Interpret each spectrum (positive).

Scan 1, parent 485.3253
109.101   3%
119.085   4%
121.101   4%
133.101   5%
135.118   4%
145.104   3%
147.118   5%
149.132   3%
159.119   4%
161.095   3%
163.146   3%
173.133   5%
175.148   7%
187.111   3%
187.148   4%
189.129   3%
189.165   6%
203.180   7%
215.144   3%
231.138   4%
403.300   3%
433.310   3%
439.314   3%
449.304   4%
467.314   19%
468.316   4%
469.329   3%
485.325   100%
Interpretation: Likely formula C30H44O5 ([M+H]+, ion C30H45O5+). Retention 327 s.
Assigned peaks: m/z 485.325 precursor | m/z 467.314 C30H43O4+ | m/z 449.304 C30H41O3+ | m/z 403.300 C29H39O+ | m/z 231.138 C15H19O2+ | m/z 187.148 C14H19+ | m/z 187.111 C13H15O+ | m/z 175.148 C13H19+ | m/z 173.133 C13H17+ | m/z 161.095 C11H13O+ | m/z 149.132 C11H17+ | m/z 147.118 C11H15+ | m/z 121.101 C9H13+ | m/z 119.085 C9H11+ | m/z 109.101 C8H13+

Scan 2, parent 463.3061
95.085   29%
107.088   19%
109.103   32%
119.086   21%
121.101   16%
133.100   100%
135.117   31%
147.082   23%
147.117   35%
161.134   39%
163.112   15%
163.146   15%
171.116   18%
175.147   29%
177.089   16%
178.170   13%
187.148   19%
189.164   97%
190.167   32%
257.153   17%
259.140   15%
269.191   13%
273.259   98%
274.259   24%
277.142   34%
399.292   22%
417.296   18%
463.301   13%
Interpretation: Ion formula C27H43O6+; adduct and structure open. Retention 317 s.
Assigned peaks: m/z 463.301 precursor | m/z 277.142 C16H21O4+ | m/z 273.259 C20H33+ | m/z 257.153 C17H21O2+ | m/z 189.164 C14H21+ | m/z 187.148 C14H19+ | m/z 175.147 C13H19+ | m/z 171.116 C13H15+ | m/z 163.112 C11H15O+ | m/z 147.117 C11H15+ | m/z 135.117 C10H15+ | m/z 121.101 C9H13+ | m/z 119.086 C9H11+ | m/z 95.085 C7H11+

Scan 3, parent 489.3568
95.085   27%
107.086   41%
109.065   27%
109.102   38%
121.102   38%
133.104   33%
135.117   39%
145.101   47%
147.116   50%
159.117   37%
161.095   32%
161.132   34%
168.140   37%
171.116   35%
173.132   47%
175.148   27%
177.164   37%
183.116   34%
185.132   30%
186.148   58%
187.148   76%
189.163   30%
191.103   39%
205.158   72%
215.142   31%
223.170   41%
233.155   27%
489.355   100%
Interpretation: Ion formula C30H49O5+; adduct and structure open. Retention 252 s.
Assigned peaks: m/z 489.355 precursor | m/z 223.170 C14H23O2+ | m/z 215.142 C15H19O+ | m/z 205.158 C14H21O+ | m/z 189.163 C14H21+ | m/z 187.148 C14H19+ | m/z 185.132 C14H17+ | m/z 183.116 C14H15+ | m/z 177.164 C13H21+ | m/z 175.148 C13H19+ | m/z 173.132 C13H17+ | m/z 171.116 C13H15+ | m/z 161.132 C12H17+ | m/z 159.117 C12H15+ | m/z 147.116 C11H15+ | m/z 145.101 C11H13+ | m/z 135.117 C10H15+ | m/z 109.102 C8H13+ | m/z 109.065 C7H9O+ | m/z 107.086 C8H11+ | m/z 95.085 C7H11+

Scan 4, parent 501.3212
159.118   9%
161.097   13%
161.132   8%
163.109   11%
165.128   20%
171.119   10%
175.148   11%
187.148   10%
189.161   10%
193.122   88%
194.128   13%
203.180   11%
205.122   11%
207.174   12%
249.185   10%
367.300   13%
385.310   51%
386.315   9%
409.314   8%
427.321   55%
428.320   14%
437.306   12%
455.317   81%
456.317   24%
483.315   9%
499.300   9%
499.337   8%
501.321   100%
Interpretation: Likely formula C30H44O6 ([M+H]+, ion C30H45O6+). Retention 339 s.
Assigned peaks: m/z 501.321 precursor | m/z 455.317 C29H43O4+ | m/z 437.306 C29H41O3+ | m/z 427.321 C28H43O3+ | m/z 385.310 C26H41O2+ | m/z 367.300 C26H39O+ | m/z 249.185 C16H25O2+ | m/z 207.174 C14H23O+ | m/z 205.122 C13H17O2+ | m/z 203.180 C15H23+ | m/z 193.122 C12H17O2+ | m/z 187.148 C14H19+ | m/z 175.148 C13H19+ | m/z 165.128 C11H17O+ | m/z 161.132 C12H17+

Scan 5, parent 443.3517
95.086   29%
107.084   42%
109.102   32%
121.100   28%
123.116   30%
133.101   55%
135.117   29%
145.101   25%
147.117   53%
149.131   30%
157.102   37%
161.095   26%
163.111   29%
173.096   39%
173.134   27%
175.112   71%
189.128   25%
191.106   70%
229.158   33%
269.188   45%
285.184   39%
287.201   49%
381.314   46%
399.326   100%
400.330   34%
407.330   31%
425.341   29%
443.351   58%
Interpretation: Ion formula C29H47O3+; adduct and structure open. Retention 340 s.
Assigned peaks: m/z 443.351 precursor | m/z 425.341 C29H45O2+ | m/z 407.330 C29H43O+ | m/z 399.326 C27H43O2+ | m/z 381.314 C27H41O+ | m/z 287.201 C19H27O2+ | m/z 285.184 C19H25O2+ | m/z 269.188 C19H25O+ | m/z 229.158 C16H21O+ | m/z 191.106 C12H15O2+ | m/z 189.128 C13H17O+ | m/z 175.112 C12H15O+ | m/z 173.096 C12H13O+ | m/z 163.111 C11H15O+ | m/z 161.095 C11H13O+ | m/z 147.117 C11H15+ | m/z 145.101 C11H13+ | m/z 135.117 C10H15+ | m/z 123.116 C9H15+ | m/z 121.100 C9H13+ | m/z 109.102 C8H13+ | m/z 95.086 C7H11+

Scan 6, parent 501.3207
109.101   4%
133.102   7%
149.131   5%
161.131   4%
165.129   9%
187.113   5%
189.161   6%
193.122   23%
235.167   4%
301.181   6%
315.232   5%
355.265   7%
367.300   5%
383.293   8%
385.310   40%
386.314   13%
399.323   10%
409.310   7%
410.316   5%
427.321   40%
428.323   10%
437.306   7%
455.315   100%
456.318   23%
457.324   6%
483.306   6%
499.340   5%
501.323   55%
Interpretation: Likely formula C30H44O6 ([M+H]+, ion C30H45O6+). Retention 337 s.
Assigned peaks: m/z 501.323 precursor | m/z 455.315 C29H43O4+ | m/z 437.306 C29H41O3+ | m/z 427.321 C28H43O3+ | m/z 409.310 C28H41O2+ | m/z 385.310 C26H41O2+ | m/z 383.293 C26H39O2+ | m/z 367.300 C26H39O+ | m/z 355.265 C24H35O2+ | m/z 315.232 C21H31O2+ | m/z 301.181 C19H25O3+ | m/z 193.122 C12H17O2+ | m/z 161.131 C12H17+ | m/z 109.101 C8H13+

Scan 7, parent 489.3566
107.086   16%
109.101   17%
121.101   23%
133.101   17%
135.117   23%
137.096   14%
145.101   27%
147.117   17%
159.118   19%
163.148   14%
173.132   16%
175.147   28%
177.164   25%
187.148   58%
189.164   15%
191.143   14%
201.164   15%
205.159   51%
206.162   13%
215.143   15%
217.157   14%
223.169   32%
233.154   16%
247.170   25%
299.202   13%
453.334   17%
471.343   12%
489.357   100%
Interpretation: Ion formula C30H49O5+; adduct and structure open. Class: Prenol lipids. Retention 251 s.
Assigned peaks: m/z 489.357 precursor | m/z 453.334 C30H45O3+ | m/z 299.202 C20H27O2+ | m/z 247.170 C16H23O2+ | m/z 233.154 C15H21O2+ | m/z 223.169 C14H23O2+ | m/z 215.143 C15H19O+ | m/z 205.159 C14H21O+ | m/z 201.164 C15H21+ | m/z 191.143 C13H19O+ | m/z 189.164 C14H21+ | m/z 187.148 C14H19+ | m/z 177.164 C13H21+ | m/z 175.147 C13H19+ | m/z 173.132 C13H17+ | m/z 163.148 C12H19+ | m/z 147.117 C11H15+ | m/z 145.101 C11H13+ | m/z 137.096 C9H13O+ | m/z 135.117 C10H15+ | m/z 121.101 C9H13+ | m/z 109.101 C8H13+ | m/z 107.086 C8H11+

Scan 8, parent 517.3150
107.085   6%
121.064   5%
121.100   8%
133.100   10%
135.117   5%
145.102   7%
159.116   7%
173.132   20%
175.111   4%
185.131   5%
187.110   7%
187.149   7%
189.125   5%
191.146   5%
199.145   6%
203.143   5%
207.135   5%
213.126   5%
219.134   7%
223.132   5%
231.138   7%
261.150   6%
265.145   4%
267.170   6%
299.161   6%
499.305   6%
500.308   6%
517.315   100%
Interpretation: Ion formula C30H45O7+; adduct and structure open. Retention 229 s.
Assigned peaks: m/z 517.315 precursor | m/z 499.305 C30H43O6+ | m/z 231.138 C15H19O2+ | m/z 223.132 C13H19O3+ | m/z 203.143 C14H19O+ | m/z 187.149 C14H19+ | m/z 175.111 C12H15O+ | m/z 173.132 C13H17+ | m/z 159.116 C12H15+ | m/z 135.117 C10H15+ | m/z 121.100 C9H13+ | m/z 121.064 C8H9O+ | m/z 107.085 C8H11+

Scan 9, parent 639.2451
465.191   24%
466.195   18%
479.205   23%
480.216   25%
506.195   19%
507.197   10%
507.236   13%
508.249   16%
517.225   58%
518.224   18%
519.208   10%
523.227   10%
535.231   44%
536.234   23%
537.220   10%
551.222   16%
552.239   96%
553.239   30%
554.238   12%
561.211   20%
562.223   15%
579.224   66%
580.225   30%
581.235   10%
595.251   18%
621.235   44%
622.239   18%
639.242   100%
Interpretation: Likely formula C35H34N4O8 ([M+H]+, ion C35H35N4O8+). Class: Tetrapyrroles and derivatives. Retention 406 s.
Assigned peaks: m/z 639.242 precursor | m/z 621.235 C35H33N4O7+ | m/z 579.224 C33H31N4O6+ | m/z 561.211 C33H29N4O5+ | m/z 554.238 C33H34N2O6+• | m/z 552.239 C34H34NO6+ | m/z 517.225 C32H29N4O3+ | m/z 508.249 C33H34NO4+ | m/z 507.197 C27H29N3O7+• | m/z 506.195 C32H28NO5+ | m/z 480.216 C31H30NO4+ | m/z 479.205 C28H31O7+ | m/z 466.195 C25H28N3O6+

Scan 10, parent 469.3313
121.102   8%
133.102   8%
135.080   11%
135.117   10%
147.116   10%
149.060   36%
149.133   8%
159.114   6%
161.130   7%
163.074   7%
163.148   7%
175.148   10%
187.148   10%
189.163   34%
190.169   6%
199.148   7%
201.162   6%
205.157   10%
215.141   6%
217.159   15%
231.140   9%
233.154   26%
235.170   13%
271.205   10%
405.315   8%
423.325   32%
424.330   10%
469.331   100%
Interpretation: Ion formula C30H45O4+; adduct and structure open. Class: Prenol lipids. Retention 388 s.
Assigned peaks: m/z 469.331 precursor | m/z 423.325 C29H43O2+ | m/z 405.315 C29H41O+ | m/z 271.205 C19H27O+ | m/z 235.170 C15H23O2+ | m/z 233.154 C15H21O2+ | m/z 217.159 C15H21O+ | m/z 199.148 C15H19+ | m/z 189.163 C14H21+ | m/z 187.148 C14H19+ | m/z 175.148 C13H19+ | m/z 163.148 C12H19+ | m/z 149.133 C11H17+ | m/z 149.060 C9H9O2+ | m/z 147.116 C11H15+ | m/z 135.117 C10H15+ | m/z 135.080 C9H11O+ | m/z 121.102 C9H13+

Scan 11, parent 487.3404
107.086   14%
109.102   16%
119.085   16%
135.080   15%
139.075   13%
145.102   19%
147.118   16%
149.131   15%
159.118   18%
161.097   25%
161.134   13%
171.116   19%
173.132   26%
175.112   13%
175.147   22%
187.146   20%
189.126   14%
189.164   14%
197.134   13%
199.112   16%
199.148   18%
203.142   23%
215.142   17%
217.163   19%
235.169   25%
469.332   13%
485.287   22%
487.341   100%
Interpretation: Ion formula C30H47O5+; adduct and structure open. Retention 281 s.
Assigned peaks: m/z 487.341 precursor | m/z 469.332 C30H45O4+ | m/z 235.169 C15H23O2+ | m/z 203.142 C14H19O+ | m/z 199.148 C15H19+ | m/z 199.112 C14H15O+ | m/z 189.164 C14H21+ | m/z 175.112 C12H15O+ | m/z 173.132 C13H17+ | m/z 161.097 C11H13O+ | m/z 147.118 C11H15+ | m/z 145.102 C11H13+ | m/z 139.075 C8H11O2+ | m/z 135.080 C9H11O+ | m/z 119.085 C9H11+ | m/z 109.102 C8H13+ | m/z 107.086 C8H11+

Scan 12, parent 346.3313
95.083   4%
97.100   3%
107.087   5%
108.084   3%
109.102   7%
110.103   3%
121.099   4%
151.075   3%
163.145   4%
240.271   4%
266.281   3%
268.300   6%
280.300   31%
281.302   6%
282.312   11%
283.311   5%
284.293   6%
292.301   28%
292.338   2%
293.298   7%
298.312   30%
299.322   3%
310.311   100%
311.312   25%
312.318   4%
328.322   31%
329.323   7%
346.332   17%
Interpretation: Likely formula C20H43NO3 ([M+H]+, ion C20H44NO3+). Retention 365 s.
Assigned peaks: m/z 346.332 precursor | m/z 328.322 C20H42NO2+ | m/z 310.311 C20H40NO+ | m/z 292.301 C20H38N+ | m/z 284.293 C18H38NO+ | m/z 280.300 C19H38N+ | m/z 268.300 C18H38N+ | m/z 109.102 C8H13+

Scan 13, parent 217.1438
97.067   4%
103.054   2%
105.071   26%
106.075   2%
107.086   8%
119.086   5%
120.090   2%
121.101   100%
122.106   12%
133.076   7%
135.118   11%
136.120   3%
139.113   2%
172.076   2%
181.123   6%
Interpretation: Likely formula C11H20O4 ([M+H]+, ion C11H21O4+). Retention 156 s.
Assigned peaks: m/z 181.123 C11H17O2+ | m/z 121.101 C9H13+ | m/z 119.086 C9H11+ | m/z 107.086 C8H11+ | m/z 105.071 C8H9+

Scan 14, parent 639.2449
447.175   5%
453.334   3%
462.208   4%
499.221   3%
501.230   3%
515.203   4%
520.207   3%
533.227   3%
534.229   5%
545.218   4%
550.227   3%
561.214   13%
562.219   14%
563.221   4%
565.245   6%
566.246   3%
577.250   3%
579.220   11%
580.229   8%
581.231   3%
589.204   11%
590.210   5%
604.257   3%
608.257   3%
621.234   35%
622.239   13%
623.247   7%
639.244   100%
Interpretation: Likely formula C35H34N4O8 ([M+H]+, ion C35H35N4O8+). Class: Tetrapyrroles and derivatives. Retention 399 s.
Assigned peaks: m/z 639.244 precursor | m/z 621.234 C35H33N4O7+ | m/z 580.229 C33H32N4O6+• | m/z 579.220 C33H31N4O6+ | m/z 565.245 C33H33N4O5+ | m/z 562.219 C30H32N3O8+ | m/z 561.214 C33H29N4O5+ | m/z 534.229 C34H32NO5+ | m/z 520.207 C28H30N3O7+ | m/z 515.203 C29H29N3O6+•

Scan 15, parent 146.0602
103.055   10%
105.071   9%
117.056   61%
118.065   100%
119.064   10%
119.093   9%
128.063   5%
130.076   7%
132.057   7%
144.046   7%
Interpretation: Ion formula C9H8NO+; adduct and structure open. Retention 184 s.
Assigned peaks: m/z 118.065 C8H8N+ | m/z 117.056 C8H7N+• | m/z 103.055 C8H7+

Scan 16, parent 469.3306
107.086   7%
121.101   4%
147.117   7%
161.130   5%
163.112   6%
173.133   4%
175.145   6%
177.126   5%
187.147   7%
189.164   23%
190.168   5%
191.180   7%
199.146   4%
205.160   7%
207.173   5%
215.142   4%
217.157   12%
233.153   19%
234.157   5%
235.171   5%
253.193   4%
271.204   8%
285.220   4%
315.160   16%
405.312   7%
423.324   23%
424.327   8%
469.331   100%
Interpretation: Ion formula C30H45O4+; adduct and structure open. Class: Prenol lipids. Retention 387 s.
Assigned peaks: m/z 469.331 precursor | m/z 423.324 C29H43O2+ | m/z 315.160 C19H23O4+ | m/z 285.220 C20H29O+ | m/z 271.204 C19H27O+ | m/z 233.153 C15H21O2+ | m/z 215.142 C15H19O+ | m/z 191.180 C14H23+ | m/z 189.164 C14H21+ | m/z 187.147 C14H19+ | m/z 177.126 C12H17O+ | m/z 173.133 C13H17+ | m/z 163.112 C11H15O+ | m/z 147.117 C11H15+ | m/z 121.101 C9H13+ | m/z 107.086 C8H11+

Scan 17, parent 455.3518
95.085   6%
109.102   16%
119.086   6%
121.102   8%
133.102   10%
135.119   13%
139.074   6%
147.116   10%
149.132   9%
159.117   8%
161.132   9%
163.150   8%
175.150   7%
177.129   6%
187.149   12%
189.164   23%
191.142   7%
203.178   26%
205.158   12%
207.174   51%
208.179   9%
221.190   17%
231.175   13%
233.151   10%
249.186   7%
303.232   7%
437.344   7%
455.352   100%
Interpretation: Likely formula C30H46O3 ([M+H]+, ion C30H47O3+). Class: Prenol lipids. Retention 411 s.
Assigned peaks: m/z 455.352 precursor | m/z 303.232 C20H31O2+ | m/z 249.186 C16H25O2+ | m/z 221.190 C15H25O+ | m/z 207.174 C14H23O+ | m/z 205.158 C14H21O+ | m/z 203.178 C15H23+ | m/z 189.164 C14H21+ | m/z 187.149 C14H19+ | m/z 161.132 C12H17+ | m/z 159.117 C12H15+ | m/z 149.132 C11H17+ | m/z 147.116 C11H15+ | m/z 121.102 C9H13+ | m/z 119.086 C9H11+ | m/z 109.102 C8H13+ | m/z 95.085 C7H11+

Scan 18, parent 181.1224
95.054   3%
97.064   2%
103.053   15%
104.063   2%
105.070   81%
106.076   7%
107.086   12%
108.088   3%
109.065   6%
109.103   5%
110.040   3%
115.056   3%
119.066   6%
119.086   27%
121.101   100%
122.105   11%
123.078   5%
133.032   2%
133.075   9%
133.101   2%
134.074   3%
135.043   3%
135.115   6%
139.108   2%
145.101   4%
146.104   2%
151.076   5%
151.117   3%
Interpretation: Ion formula C11H17O2+; adduct and structure open. Retention 151 s.
Assigned peaks: m/z 151.076 C9H11O2+ | m/z 145.101 C11H13+ | m/z 121.101 C9H13+ | m/z 119.086 C9H11+ | m/z 109.065 C7H9O+ | m/z 107.086 C8H11+ | m/z 105.070 C8H9+

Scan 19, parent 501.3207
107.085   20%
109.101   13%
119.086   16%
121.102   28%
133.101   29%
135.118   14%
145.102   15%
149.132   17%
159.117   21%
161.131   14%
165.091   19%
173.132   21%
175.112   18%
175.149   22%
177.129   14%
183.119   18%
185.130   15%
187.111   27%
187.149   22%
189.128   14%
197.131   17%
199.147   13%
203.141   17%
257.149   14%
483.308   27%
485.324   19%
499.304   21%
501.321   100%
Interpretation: Ion formula C30H45O6+; adduct and structure open. Retention 280 s.
Assigned peaks: m/z 501.321 precursor | m/z 483.308 C30H43O5+ | m/z 199.147 C15H19+ | m/z 189.128 C13H17O+ | m/z 187.149 C14H19+ | m/z 187.111 C13H15O+ | m/z 175.112 C12H15O+ | m/z 173.132 C13H17+ | m/z 165.091 C10H13O2+ | m/z 159.117 C12H15+ | m/z 149.132 C11H17+ | m/z 145.102 C11H13+ | m/z 135.118 C10H15+ | m/z 119.086 C9H11+ | m/z 109.101 C8H13+ | m/z 107.085 C8H11+

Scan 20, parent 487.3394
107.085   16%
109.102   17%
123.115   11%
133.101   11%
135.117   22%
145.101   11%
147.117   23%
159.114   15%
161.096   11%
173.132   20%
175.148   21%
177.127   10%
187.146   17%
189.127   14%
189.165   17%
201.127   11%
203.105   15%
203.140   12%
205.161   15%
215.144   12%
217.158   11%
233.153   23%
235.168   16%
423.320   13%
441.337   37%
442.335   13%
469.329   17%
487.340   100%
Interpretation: Likely formula C30H46O5 ([M+H]+, ion C30H47O5+). Class: Prenol lipids. Retention 304 s.
Assigned peaks: m/z 487.340 precursor | m/z 469.329 C30H45O4+ | m/z 441.337 C29H45O3+ | m/z 235.168 C15H23O2+ | m/z 233.153 C15H21O2+ | m/z 217.158 C15H21O+ | m/z 215.144 C15H19O+ | m/z 201.127 C14H17O+ | m/z 189.127 C13H17O+ | m/z 177.127 C12H17O+ | m/z 175.148 C13H19+ | m/z 173.132 C13H17+ | m/z 161.096 C11H13O+ | m/z 147.117 C11H15+ | m/z 145.101 C11H13+ | m/z 135.117 C10H15+ | m/z 107.085 C8H11+

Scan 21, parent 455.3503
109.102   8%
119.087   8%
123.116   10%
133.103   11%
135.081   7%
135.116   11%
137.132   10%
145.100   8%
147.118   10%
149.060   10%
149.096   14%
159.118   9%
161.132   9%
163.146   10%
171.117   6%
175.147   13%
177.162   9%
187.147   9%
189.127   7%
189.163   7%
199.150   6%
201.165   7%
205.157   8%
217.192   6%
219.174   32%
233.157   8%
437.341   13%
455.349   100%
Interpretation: Ion formula C30H47O3+; adduct and structure open. Class: Prenol lipids. Retention 405 s.
Assigned peaks: m/z 455.349 precursor | m/z 437.341 C30H45O2+ | m/z 219.174 C15H23O+ | m/z 201.165 C15H21+ | m/z 189.163 C14H21+ | m/z 189.127 C13H17O+ | m/z 171.117 C13H15+ | m/z 161.132 C12H17+ | m/z 159.118 C12H15+ | m/z 149.096 C10H13O+ | m/z 149.060 C9H9O2+ | m/z 145.100 C11H13+ | m/z 137.132 C10H17+ | m/z 135.081 C9H11O+ | m/z 123.116 C9H15+

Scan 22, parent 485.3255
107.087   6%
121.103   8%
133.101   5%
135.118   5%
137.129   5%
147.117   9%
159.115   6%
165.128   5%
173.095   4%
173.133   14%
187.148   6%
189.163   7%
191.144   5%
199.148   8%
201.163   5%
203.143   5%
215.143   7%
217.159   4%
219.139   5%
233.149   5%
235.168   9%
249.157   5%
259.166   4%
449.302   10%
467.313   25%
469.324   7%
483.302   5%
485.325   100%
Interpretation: Ion formula C30H45O5+; adduct and structure open. Retention 333 s.
Assigned peaks: m/z 485.325 precursor | m/z 467.313 C30H43O4+ | m/z 449.302 C30H41O3+ | m/z 235.168 C15H23O2+ | m/z 219.139 C14H19O2+ | m/z 217.159 C15H21O+ | m/z 215.143 C15H19O+ | m/z 203.143 C14H19O+ | m/z 201.163 C15H21+ | m/z 199.148 C15H19+ | m/z 189.163 C14H21+ | m/z 187.148 C14H19+ | m/z 173.133 C13H17+ | m/z 147.117 C11H15+

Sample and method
Source: Atta texana
Mass spectrometer: maXis
Extract: dichloromethane-methanol (2:1)
Setting: fungus garden layer D
Method: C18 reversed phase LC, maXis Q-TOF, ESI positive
Material: fungus garden
Study: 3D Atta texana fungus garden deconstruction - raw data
